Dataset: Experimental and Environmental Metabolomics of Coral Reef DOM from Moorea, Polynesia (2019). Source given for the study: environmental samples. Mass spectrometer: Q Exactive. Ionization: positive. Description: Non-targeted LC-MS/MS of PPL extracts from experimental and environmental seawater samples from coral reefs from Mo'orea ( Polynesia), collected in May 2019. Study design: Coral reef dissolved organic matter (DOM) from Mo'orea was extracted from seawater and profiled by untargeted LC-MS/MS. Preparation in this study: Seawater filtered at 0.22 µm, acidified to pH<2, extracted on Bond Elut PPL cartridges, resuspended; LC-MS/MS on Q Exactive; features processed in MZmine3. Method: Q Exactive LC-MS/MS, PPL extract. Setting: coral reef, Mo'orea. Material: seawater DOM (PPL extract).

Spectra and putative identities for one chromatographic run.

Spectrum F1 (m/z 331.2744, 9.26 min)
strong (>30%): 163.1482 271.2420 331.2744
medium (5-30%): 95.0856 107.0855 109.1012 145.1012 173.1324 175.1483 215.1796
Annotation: Ion formula probably C21H35N2O+. Another ion of the same compound would help confirm this.
Fragment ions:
95.0856 C7H11+
107.0855 C8H11+
109.1012 C8H13+
145.1012 C11H13+ loss of C10H22N2O
163.1482 C12H19+ loss of C9H16N2O
173.1324 C13H17+ loss of C8H18N2O
175.1483 C13H19+ loss of C8H16N2O
215.1796 C16H23+ loss of C5H12N2O
271.2420 C20H31+ loss of CH4N2O
331.2744 precursor

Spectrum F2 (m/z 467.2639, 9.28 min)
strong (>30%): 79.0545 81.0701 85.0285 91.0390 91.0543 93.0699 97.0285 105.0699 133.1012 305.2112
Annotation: Ion formula C25H39O8+; adduct and structure open.
Fragment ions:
79.0545 C6H7+
81.0701 C6H9+
85.0285 C4H5O2+
91.0390 C3H7O3+
91.0543 C7H7+
93.0699 C7H9+
97.0285 C5H5O2+
105.0699 C8H9+
133.1012 C10H13+
305.2112 C19H29O3+ loss of C6H10O5

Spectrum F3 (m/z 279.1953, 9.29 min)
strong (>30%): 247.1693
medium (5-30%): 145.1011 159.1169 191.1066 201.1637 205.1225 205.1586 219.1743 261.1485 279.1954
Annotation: Level 3: related to the [M+H]+ ion of Methyl jasmonate, CCC=CCC1C(=O)CCC1CC(=O)OC, with +C4H6 (+54.0470 Da). So [M+H]+ of C17H26O3. The link is tentative.
Fragment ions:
145.1011 C11H13+ loss of C6H14O3
159.1169 C12H15+ loss of C5H12O3
191.1066 C12H15O2+ loss of C5H12O
201.1637 C15H21+ loss of C2H6O3
205.1225 C13H17O2+ loss of C4H10O
205.1586 C14H21O+ loss of C3H6O2
219.1743 C15H23O+ loss of C2H4O2
247.1693 C16H23O2+ loss of CH4O
279.1954 precursor

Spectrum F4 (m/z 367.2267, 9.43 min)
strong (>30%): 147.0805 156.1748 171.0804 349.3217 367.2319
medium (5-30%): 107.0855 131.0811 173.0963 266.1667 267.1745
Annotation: Ion formula C24H31O3+; adduct and structure open.
Fragment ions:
107.0855 C8H11+
147.0805 C10H11O+
171.0804 C12H11O+ loss of C12H20O2
173.0963 C12H13O+ loss of C12H18O2
266.1667 C19H22O+•
267.1745 C19H23O+ loss of C5H8O2

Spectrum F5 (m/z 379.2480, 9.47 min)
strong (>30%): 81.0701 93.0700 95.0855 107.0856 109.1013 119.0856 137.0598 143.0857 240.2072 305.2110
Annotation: C22H35O5+; most likely C22H34O5 as [M+H]+. No structure assigned.
Fragment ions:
81.0701 C6H9+
93.0700 C7H9+
95.0855 C7H11+
107.0856 C8H11+
109.1013 C8H13+
119.0856 C9H11+
137.0598 C8H9O2+
143.0857 C11H11+
305.2110 C19H29O3+ loss of C3H6O2

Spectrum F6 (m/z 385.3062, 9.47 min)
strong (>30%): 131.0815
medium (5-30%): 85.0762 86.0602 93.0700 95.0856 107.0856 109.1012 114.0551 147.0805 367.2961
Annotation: C21H41N2O4+; most likely C21H40N2O4 as [M+H]+. No structure assigned.
Fragment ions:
85.0762 C4H9N2+
86.0602 C4H8NO+
93.0700 C7H9+
95.0856 C7H11+
107.0856 C8H11+
109.1012 C8H13+
114.0551 C5H8NO2+
131.0815 C5H11N2O2+
147.0805 C10H11O+
367.2961 C21H39N2O3+ loss of H2O

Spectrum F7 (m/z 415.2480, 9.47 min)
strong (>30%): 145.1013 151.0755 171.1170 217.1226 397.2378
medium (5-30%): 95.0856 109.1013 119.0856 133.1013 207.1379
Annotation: Ion formula C25H35O5+; adduct and structure open.
Fragment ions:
95.0856 C7H11+
109.1013 C8H13+
119.0856 C9H11+
133.1013 C10H13+
145.1013 C11H13+
151.0755 C9H11O2+
171.1170 C13H15+
207.1379 C13H19O2+
217.1226 C14H17O2+ loss of C11H18O3
397.2378 C25H33O4+ loss of H2O

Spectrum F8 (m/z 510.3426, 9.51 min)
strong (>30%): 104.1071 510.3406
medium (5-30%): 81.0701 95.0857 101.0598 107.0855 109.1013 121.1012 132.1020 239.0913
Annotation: Ion formula C28H48NO7+; adduct and structure open.
Fragment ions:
81.0701 C6H9+
95.0857 C7H11+
101.0598 C5H9O2+
104.1071 C5H14NO+
107.0855 C8H11+
109.1013 C8H13+
132.1020 C6H14NO2+
239.0913 C12H15O5+
510.3406 precursor

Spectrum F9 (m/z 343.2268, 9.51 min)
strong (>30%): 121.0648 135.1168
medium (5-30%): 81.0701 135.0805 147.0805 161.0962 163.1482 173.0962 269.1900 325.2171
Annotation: Ion formula C22H31O3+; adduct and structure open.
Fragment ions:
81.0701 C6H9+
121.0648 C8H9O+
135.0805 C9H11O+
135.1168 C10H15+
147.0805 C10H11O+ loss of C12H20O2
161.0962 C11H13O+ loss of C11H18O2
163.1482 C12H19+ loss of C10H12O3
173.0962 C12H13O+ loss of C10H18O2
269.1900 C19H25O+ loss of C3H6O2
325.2171 C22H29O2+ loss of H2O

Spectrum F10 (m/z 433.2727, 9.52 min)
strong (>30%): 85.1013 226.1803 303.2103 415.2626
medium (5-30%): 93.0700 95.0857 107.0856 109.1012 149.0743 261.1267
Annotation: C21H41N2O5S+; most likely C21H40N2O5S as [M+H]+. No structure assigned.
Fragment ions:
85.1013 C6H13+
93.0700 C7H9+
95.0857 C7H11+
107.0856 C8H11+
109.1012 C8H13+
149.0743 C5H13N2OS+
226.1803 C13H24NO2+
261.1267 C11H21N2O3S+ loss of C10H20O2
303.2103 C15H31N2O2S+ loss of C6H10O3
415.2626 C21H39N2O4S+ loss of H2O

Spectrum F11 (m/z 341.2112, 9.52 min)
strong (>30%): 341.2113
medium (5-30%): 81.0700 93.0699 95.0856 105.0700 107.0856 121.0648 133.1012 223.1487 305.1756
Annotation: Ion formula C22H29O3+; adduct and structure open.
Chance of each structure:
Canrenoic acid, CC12CCC(=O)C=C1C=CC1C2CCC2(C)C1CCC2(O)CCC(=O)O as [M+H-H2O]+: 44%
CC1CC2C(C(O)CC3(C)C2CCC3(O)C(=O)CO)C2(C)CCC(=O)C=C12 as [M+H-2H2O]+: 4%
CC(O)C(=O)C1(O)CCC2C3CCC4=CC(=O)CCC4(C)C3C(O)CC21C as [M+H-2H2O]+: 3%
C=C(C=O)C1CCC2C3CCC4=CC(=O)CCC4(C)C3C(=O)CC12C as [M+H]+: 3%
other: 46%
Fragment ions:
81.0700 C6H9+
93.0699 C7H9+
95.0856 C7H11+
105.0700 C8H9+
107.0856 C8H11+
121.0648 C8H9O+
133.1012 C10H13+
223.1487 C17H19+ loss of C5H10O3
341.2113 precursor

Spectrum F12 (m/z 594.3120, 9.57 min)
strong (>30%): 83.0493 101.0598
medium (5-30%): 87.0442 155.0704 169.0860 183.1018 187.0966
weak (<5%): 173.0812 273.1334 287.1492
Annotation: C27H48NO13+; most likely C27H44O13 as [M+NH4]+. No structure assigned.
Fragment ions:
83.0493 C5H7O+
87.0442 C4H7O2+
101.0598 C5H9O2+
155.0704 C8H11O3+
169.0860 C9H13O3+
173.0812 C8H13O4+
183.1018 C10H15O3+
187.0966 C9H15O4+
273.1334 C13H21O6+

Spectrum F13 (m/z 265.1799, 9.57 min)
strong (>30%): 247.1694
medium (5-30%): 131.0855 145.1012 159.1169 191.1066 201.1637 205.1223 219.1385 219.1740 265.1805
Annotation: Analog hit: parthenolide | C=C1C(=O)OC2C1CCC(C)=CCCC1(C)OC21 | [M+H]+ | delta +16.0313 | +CH4. So [M+H]+ of C16H24O3. The formula is firmer than the structure.
Fragment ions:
131.0855 C10H11+ loss of C6H14O3
145.1012 C11H13+ loss of C5H12O3
159.1169 C12H15+ loss of C4H10O3
191.1066 C12H15O2+ loss of C4H10O
201.1637 C15H21+ loss of CH2O2 + H2O
205.1223 C13H17O2+ loss of C3H8O
219.1385 C14H19O2+ loss of C2H6O
219.1740 C15H23O+ loss of CH2O2
247.1694 C16H23O2+ loss of H2O
265.1805 precursor

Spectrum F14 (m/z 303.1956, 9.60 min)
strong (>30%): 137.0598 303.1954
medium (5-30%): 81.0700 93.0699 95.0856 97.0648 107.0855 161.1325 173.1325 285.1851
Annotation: Ion formula C19H27O3+; adduct and structure open. Likely class: Steroids and steroid derivatives.
Fragment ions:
81.0700 C6H9+
93.0699 C7H9+
95.0856 C7H11+
97.0648 C6H9O+
107.0855 C8H11+ loss of C11H16O3
137.0598 C8H9O2+ loss of C11H18O
161.1325 C12H17+ loss of C7H10O3
173.1325 C13H17+ loss of C6H10O3
285.1851 C19H25O2+ loss of H2O
303.1954 precursor

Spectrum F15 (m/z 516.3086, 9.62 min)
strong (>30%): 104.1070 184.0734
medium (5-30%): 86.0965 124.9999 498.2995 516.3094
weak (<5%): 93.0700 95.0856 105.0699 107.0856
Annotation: [M+H]+ of LPC 18:4, C26H46NO7P (rule-based lipid annotation).
Fragment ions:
86.0965 C5H12N+
104.1070 C5H14NO+
124.9999 C2H6O4P+
184.0734 C5H15NO4P+
498.2995 C26H45NO6P+ loss of H2O
516.3094 precursor

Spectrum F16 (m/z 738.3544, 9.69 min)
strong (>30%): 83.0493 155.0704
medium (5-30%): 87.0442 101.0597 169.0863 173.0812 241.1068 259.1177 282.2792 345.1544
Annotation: C33H56NO17+; most likely C33H52O17 as [M+NH4]+. No structure assigned.
Fragment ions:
83.0493 C5H7O+
87.0442 C4H7O2+
101.0597 C5H9O2+
155.0704 C8H11O3+
169.0863 C9H13O3+
173.0812 C8H13O4+
241.1068 C12H17O5+
259.1177 C12H19O6+
282.2792 C18H36NO+
345.1544 C16H25O8+

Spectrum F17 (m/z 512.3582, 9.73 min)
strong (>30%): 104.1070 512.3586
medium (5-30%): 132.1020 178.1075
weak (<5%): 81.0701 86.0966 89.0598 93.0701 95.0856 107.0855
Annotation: Ion formula C28H50NO7+; adduct and structure open. Likely class: Fatty Acyls.
Fragment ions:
86.0966 C5H12N+
104.1070 C5H14NO+
132.1020 C6H14NO2+
178.1075 C7H16NO4+
512.3586 precursor

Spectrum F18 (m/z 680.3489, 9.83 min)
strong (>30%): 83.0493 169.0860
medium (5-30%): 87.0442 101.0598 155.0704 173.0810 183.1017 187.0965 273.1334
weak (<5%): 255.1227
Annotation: C31H54NO15+; most likely C31H50O15 as [M+NH4]+. No structure assigned.
Fragment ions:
83.0493 C5H7O+
87.0442 C4H7O2+
101.0598 C5H9O2+
155.0704 C8H11O3+
169.0860 C9H13O3+
173.0810 C8H13O4+
183.1017 C10H15O3+
187.0965 C9H15O4+
255.1227 C13H19O5+
273.1334 C13H21O6+

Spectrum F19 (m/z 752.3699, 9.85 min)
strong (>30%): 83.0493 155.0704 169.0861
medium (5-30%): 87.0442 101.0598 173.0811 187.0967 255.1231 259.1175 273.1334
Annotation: C34H58NO17+; most likely C34H54O17 as [M+NH4]+. No structure assigned. Likely class: Carboxylic acids and derivatives.
Chance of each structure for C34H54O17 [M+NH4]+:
CCOC(=O)CC(C)OC(=O)CC(C)OC(=O)CC(C)OC(=O)CC(C)OC(=O)CC(C)OC(=O)CC(C)OC(=O)CC(C)OC(=O)CC(C)O (in silico): 10%
other: 90%
Fragment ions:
83.0493 C5H7O+
87.0442 C4H7O2+
101.0598 C5H9O2+
155.0704 C8H11O3+
169.0861 C9H13O3+
173.0811 C8H13O4+
187.0967 C9H15O4+
255.1231 C13H19O5+
259.1175 C12H19O6+
273.1334 C13H21O6+

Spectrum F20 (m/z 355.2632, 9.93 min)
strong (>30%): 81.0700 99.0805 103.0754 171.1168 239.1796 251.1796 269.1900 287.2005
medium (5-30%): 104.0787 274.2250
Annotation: Ion formula probably C24H35O2+.
Fragment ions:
81.0700 C6H9+
99.0805 C6H11O+
103.0754 C5H11O2+
171.1168 C13H15+ loss of C11H20O2
239.1796 C18H23+ loss of C6H12O2
251.1796 C19H23+ loss of C5H12O2
269.1900 C19H25O+ loss of C5H10O
287.2005 C19H27O2+ loss of C5H8

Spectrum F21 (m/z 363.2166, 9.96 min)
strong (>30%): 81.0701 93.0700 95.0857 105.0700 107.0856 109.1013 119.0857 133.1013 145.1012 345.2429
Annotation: Ion formula C21H31O5+; adduct and structure open.
Fragment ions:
81.0701 C6H9+
93.0700 C7H9+
95.0857 C7H11+
105.0700 C8H9+
107.0856 C8H11+
109.1013 C8H13+
119.0857 C9H11+
133.1013 C10H13+
145.1012 C11H13+

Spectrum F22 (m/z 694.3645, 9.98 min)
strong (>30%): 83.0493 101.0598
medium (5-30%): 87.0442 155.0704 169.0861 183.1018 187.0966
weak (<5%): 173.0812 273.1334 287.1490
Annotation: C32H56NO15+; most likely C32H52O15 as [M+NH4]+. No structure assigned.
Fragment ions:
83.0493 C5H7O+
87.0442 C4H7O2+
101.0598 C5H9O2+
155.0704 C8H11O3+
169.0861 C9H13O3+
183.1018 C10H15O3+
187.0966 C9H15O4+

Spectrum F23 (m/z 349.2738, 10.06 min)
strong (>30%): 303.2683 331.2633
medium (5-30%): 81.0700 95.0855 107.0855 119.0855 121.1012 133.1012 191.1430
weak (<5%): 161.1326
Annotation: Ion formula C22H37O3+; adduct and structure open.
Fragment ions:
81.0700 C6H9+
95.0855 C7H11+
107.0855 C8H11+
119.0855 C9H11+
133.1012 C10H13+
161.1326 C12H17+ loss of C10H20O3
191.1430 C13H19O+ loss of C9H18O2
303.2683 C21H35O+ loss of CH2O2
331.2633 C22H35O2+ loss of H2O

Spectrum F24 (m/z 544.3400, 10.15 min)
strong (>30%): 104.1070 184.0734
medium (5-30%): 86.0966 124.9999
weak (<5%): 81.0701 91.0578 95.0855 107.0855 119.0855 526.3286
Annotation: [M+H]+ of LPC 20:4, C28H50NO7P (rule-based lipid annotation).
Fragment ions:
86.0966 C5H12N+
104.1070 C5H14NO+
124.9999 C2H6O4P+
184.0734 C5H15NO4P+

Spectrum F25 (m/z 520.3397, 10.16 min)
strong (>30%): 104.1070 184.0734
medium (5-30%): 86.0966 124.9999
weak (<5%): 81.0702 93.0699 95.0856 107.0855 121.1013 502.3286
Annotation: lysophosphatidylcholine; LPC 18:2; C26H50NO7P; [M+H]+. Double-bond position and branching are not determined.
Fragment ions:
81.0702 C6H9+
86.0966 C5H12N+
95.0856 C7H11+
104.1070 C5H14NO+
124.9999 C2H6O4P+
184.0734 C5H15NO4P+
502.3286 C26H49NO6P+ loss of H2O

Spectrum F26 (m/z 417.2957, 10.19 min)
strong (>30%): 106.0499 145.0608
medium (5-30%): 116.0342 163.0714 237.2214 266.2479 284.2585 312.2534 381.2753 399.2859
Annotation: C21H41N2O6+; most likely C21H40N2O6 as [M+H]+. No structure assigned. Likely class: Carboxylic acids and derivatives.
Chance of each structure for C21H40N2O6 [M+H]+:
CCCCCCCCCCCCCC(O)CC(=O)NCC(=O)NC(CO)C(=O)O (in silico): 15%
CC(C)CCCCCCCCCCC(O)CC(=O)NCC(=O)NC(CO)C(=O)O (in silico): 6%
other: 79%
Fragment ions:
106.0499 C3H8NO3+
116.0342 C4H6NO3+
145.0608 C5H9N2O3+
163.0714 C5H11N2O4+
237.2214 C16H29O+ loss of C5H12N2O5
266.2479 C17H32NO+ loss of C4H9NO5
284.2585 C17H34NO2+ loss of C4H7NO4
312.2534 C18H34NO3+ loss of C3H7NO3
381.2753 C21H37N2O4+ loss of 2 H2O
399.2859 C21H39N2O5+ loss of H2O

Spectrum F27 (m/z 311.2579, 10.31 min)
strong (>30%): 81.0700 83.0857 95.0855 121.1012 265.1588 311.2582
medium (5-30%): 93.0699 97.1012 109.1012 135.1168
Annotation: Ion formula C19H35O3+; adduct and structure open.
Fragment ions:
81.0700 C6H9+
83.0857 C6H11+
93.0699 C7H9+
95.0855 C7H11+
97.1012 C7H13+
109.1012 C8H13+
135.1168 C10H15+ loss of C9H20O3
311.2582 precursor

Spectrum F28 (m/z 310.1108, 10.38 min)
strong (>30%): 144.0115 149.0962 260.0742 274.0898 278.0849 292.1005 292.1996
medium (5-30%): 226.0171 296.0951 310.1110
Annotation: C15H20NO4S+; most likely C15H19NO4S as [M+H]+. No structure assigned.
Fragment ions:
144.0115 C5H6NO2S+ loss of C10H14O2
149.0962 C10H13O+ loss of C5H7NO3S
226.0171 C9H8NO4S+ loss of C6H12
260.0742 C14H14NO2S+ loss of CH6O2
274.0898 C15H16NO2S+ loss of 2 H2O
278.0849 C14H16NO3S+ loss of CH4O
292.1005 C15H18NO3S+ loss of H2O
296.0951 C14H18NO4S+ loss of CH2
310.1110 precursor

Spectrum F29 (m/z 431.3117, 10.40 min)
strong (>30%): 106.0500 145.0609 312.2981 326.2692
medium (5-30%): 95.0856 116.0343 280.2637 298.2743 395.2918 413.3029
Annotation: C22H43N2O6+; most likely C22H42N2O6 as [M+H]+. No structure assigned. Likely class: Carboxylic acids and derivatives.
Chance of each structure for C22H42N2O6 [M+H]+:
N-3-hydroxy-13-methyl-hexadecanoyl glycyl-serine, CC(C)CCCCCCCCCCCC(O)CC(=O)NCC(=O)NC(CO)C(=O)O: 12%
CCCCCCCCCCCCCCC(O)CC(=O)NCC(=O)NC(CO)C(=O)O (in silico): 5%
other: 83%
Fragment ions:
95.0856 C7H11+
106.0500 C3H8NO3+
116.0343 C4H6NO3+
145.0609 C5H9N2O3+
280.2637 C18H34NO+ loss of C4H9NO5
298.2743 C18H36NO2+ loss of C4H7NO4
326.2692 C19H36NO3+ loss of C3H7NO3
395.2918 C22H39N2O4+ loss of 2 H2O

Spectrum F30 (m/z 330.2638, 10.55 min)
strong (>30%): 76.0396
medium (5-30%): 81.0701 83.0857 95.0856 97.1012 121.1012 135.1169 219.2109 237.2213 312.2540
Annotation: 3-hydroxyhexadecanoyl glycine, C18H35NO4, [M+H]+, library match (level 2). SMILES CCCCCCCCCCCCCC(O)CC(=O)NCC(=O)O The spectrum does not place double bonds or branches. Class: Organic acids and derivatives / Carboxylic acids and derivatives.
Fragment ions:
76.0396 C2H6NO2+
81.0701 C6H9+
83.0857 C6H11+
95.0856 C7H11+
97.1012 C7H13+
135.1169 C10H15+ loss of C8H21NO4
219.2109 C16H27+ loss of C2H9NO4
237.2213 C16H29O+ loss of C2H7NO3
312.2540 C18H34NO3+ loss of H2O

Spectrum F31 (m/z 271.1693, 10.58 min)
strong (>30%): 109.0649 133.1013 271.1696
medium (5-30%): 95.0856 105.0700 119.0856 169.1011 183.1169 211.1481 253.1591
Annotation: Ion formula C18H23O2+; adduct and structure open.
Fragment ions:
95.0856 C7H11+ loss of C11H12O2
105.0700 C8H9+ loss of C10H14O2
109.0649 C7H9O+ loss of C11H14O
119.0856 C9H11+ loss of C9H12O2
133.1013 C10H13+ loss of C8H10O2
169.1011 C13H13+ loss of C5H10O2
183.1169 C14H15+ loss of C4H8O2
211.1481 C16H19+ loss of C2H4O2
253.1591 C18H21O+ loss of H2O
271.1696 precursor

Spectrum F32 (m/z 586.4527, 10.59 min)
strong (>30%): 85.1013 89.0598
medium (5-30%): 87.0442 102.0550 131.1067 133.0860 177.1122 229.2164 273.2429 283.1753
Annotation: Ion formula C29H64NO10+; adduct and structure open.
Fragment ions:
85.1013 C6H13+
87.0442 C4H7O2+
89.0598 C4H9O2+
131.1067 C7H15O2+
133.0860 C6H13O3+
177.1122 C8H17O4+
229.2164 C14H29O2+
273.2429 C16H33O3+
283.1753 C12H27O7+

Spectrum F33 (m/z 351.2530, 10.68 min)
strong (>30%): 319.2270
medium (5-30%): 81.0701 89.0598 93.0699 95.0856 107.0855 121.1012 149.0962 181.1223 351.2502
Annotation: C21H35O4+; most likely C21H34O4 as [M+H]+. No structure assigned.
Fragment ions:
81.0701 C6H9+
93.0699 C7H9+
95.0856 C7H11+
107.0855 C8H11+
149.0962 C10H13O+
181.1223 C11H17O2+ loss of C10H18O2
319.2270 C20H31O3+ loss of CH4O
351.2502 precursor

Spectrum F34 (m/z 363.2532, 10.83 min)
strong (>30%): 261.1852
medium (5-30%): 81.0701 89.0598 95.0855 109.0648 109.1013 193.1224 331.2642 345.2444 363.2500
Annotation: Ion formula C22H35O4+; adduct and structure open.
Fragment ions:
81.0701 C6H9+
95.0855 C7H11+
109.0648 C7H9O+
109.1013 C8H13+
193.1224 C12H17O2+ loss of C10H18O2
261.1852 C17H25O2+ loss of C5H10O2
363.2500 precursor

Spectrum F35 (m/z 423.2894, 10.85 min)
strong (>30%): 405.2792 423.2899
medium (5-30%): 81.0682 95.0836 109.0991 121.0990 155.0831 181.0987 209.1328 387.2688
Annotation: Ion formula C28H39O3+; adduct and structure open.
Fragment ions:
209.1328 C16H17+
387.2688 C28H35O+ loss of 2 H2O
405.2792 C28H37O2+ loss of H2O
423.2899 precursor

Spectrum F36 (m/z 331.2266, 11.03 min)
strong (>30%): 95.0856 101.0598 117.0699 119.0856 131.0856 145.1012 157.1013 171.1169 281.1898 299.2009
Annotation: Ion formula C21H31O3+; adduct and structure open.
Fragment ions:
95.0856 C7H11+
101.0598 C5H9O2+
117.0699 C9H9+
119.0856 C9H11+
131.0856 C10H11+
145.1012 C11H13+ loss of C10H18O3
157.1013 C12H13+ loss of C9H18O3
171.1169 C13H15+ loss of C8H16O3
281.1898 C20H25O+ loss of CH6O2
299.2009 C20H27O2+ loss of CH4O

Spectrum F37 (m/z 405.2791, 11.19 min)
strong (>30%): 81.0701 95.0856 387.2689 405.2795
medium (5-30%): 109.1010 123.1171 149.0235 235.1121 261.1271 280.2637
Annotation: Ion formula C28H37O2+; adduct and structure open.
Fragment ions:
81.0701 C6H9+
95.0856 C7H11+
109.1010 C8H13+
123.1171 C9H15+
235.1121 C17H15O+ loss of C11H22O
261.1271 C19H17O+ loss of C9H20O
387.2689 C28H35O+ loss of H2O
405.2795 precursor

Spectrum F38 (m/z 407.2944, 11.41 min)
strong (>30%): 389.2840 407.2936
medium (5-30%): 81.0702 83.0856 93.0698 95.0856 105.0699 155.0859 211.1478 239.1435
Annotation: Ion formula probably C28H39O2+.
Fragment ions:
81.0702 C6H9+
83.0856 C6H11+
93.0698 C7H9+
95.0856 C7H11+
105.0699 C8H9+
155.0859 C12H11+
211.1478 C16H19+ loss of C12H20O2
239.1435 C17H19O+ loss of C11H20O
389.2840 C28H37O+ loss of H2O
407.2936 precursor
